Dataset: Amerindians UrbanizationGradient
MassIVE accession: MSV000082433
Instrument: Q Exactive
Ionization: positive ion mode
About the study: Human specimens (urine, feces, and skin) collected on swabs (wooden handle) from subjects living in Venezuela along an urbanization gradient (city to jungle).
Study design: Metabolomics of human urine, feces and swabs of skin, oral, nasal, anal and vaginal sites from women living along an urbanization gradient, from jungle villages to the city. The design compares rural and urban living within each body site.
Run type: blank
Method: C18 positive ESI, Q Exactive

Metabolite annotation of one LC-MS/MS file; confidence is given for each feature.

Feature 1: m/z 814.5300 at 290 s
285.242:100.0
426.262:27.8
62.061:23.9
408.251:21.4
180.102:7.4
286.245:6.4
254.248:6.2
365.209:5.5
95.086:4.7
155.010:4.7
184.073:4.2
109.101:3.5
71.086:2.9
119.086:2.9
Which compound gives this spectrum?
No annotation.

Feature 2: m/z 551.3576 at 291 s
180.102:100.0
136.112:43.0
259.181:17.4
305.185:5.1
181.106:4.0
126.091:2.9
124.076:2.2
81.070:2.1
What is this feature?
Unknown.

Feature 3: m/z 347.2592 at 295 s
121.101:100.0
161.133:98.0 (C12H17+)
107.086:86.8 (C8H11+)
95.086:81.6 (C7H11+)
119.086:74.0 (C9H11+)
187.148:72.4 (C14H19+)
81.070:64.2 (C6H9+)
109.101:63.8 (C8H13+)
147.117:60.7 (C11H15+)
133.101:56.4
93.070:56.3 (C7H9+)
329.247:54.7 (C22H33O2+)
159.117:48.6 (C12H15+)
175.148:46.3 (C13H19+)
Which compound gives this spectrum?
Ion formula C22H35O3+; adduct and structure open.

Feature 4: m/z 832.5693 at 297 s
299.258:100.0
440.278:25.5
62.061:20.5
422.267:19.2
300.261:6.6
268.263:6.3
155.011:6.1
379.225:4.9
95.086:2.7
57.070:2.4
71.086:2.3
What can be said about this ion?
Not annotated.

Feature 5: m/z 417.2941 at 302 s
145.061:100.0 (C5H9N2O3+)
106.050:59.3 (C3H8NO3+)
312.253:32.0 (C18H34NO3+)
399.286:25.1 (C21H39N2O5+)
81.070:23.2 (C6H9+)
284.258:23.1 (C17H34NO2+)
266.248:19.2 (C17H32NO+)
60.045:14.3 (C2H6NO+)
95.086:14.2 (C7H11+)
116.034:13.6 (C4H6NO3+)
381.276:13.6 (C21H37N2O4+)
255.211:10.9 (C19H27+)
97.101:10.3 (C7H13+)
163.072:9.8 (C5H11N2O4+)
Annotation?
Likely formula C21H40N2O6 ([M+H]+, ion C21H41N2O6+). Class: Carboxylic acids and derivatives.
Candidates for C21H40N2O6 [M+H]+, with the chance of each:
CCCCCCCCCCCCCC(O)CC(=O)NCC(=O)NC(CO)C(=O)O (in silico): 15%
CC(C)CCCCCCCCCCC(O)CC(=O)NCC(=O)NC(CO)C(=O)O (in silico): 6%
something else: 79%

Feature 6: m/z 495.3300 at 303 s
81.070:100.0 (C6H9+)
95.086:83.9 (C7H11+)
93.070:68.3 (C7H9+)
67.055:54.5 (C5H7+)
107.086:51.5 (C8H11+)
133.101:51.1
119.086:50.9 (C9H11+)
121.101:48.3
145.101:46.9 (C11H13+)
99.081:46.6 (C6H11O+)
105.070:43.4 (C8H9+)
109.101:42.1 (C8H13+)
131.086:40.6 (C10H11+)
79.055:39.7 (C6H7+)
Identity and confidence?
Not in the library, but it fragments like carbenoxolone (CC1(C(=O)O)CCC2(C)CCC3(C)C(=CC(=O)C4C5(C)CCC(OC(=O)CCC(=O)O)C(C)(C)C5CCC43C)C2C1) offset by -76.0313 = -C6H4. So [M+H]+ of C28H46O7. The link is tentative.

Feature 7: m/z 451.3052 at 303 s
81.070:100.0 (C6H9+)
95.086:94.1 (C7H11+)
93.070:72.4 (C7H9+)
177.091:68.2 (C11H13O2+)
133.101:66.8
135.117:65.9 (C10H15+)
137.060:54.3 (C8H9O2+)
69.070:52.7 (C5H9+)
99.081:51.6 (C6H11O+)
107.086:51.3 (C8H11+)
121.101:49.7
311.258:46.3 (C19H35O3+)
109.101:45.6 (C8H13+)
119.086:44.1 (C9H11+)
What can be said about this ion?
Ion formula C26H43O6+; adduct and structure open.

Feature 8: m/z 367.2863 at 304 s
95.086:100.0 (C7H11+)
109.101:91.4 (C8H13+)
81.070:60.8 (C6H9+)
107.086:60.4 (C8H11+)
121.101:60.1
93.070:53.2 (C7H9+)
123.117:36.3 (C9H15+)
135.117:34.6 (C10H15+)
119.086:32.7 (C9H11+)
133.101:31.8
147.117:30.5 (C11H15+)
189.164:30.5 (C14H21+)
161.133:28.4 (C12H17+)
149.133:26.5 (C11H17+)
Which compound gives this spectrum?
Likely formula C22H38O4 ([M+H]+, ion C22H39O4+).
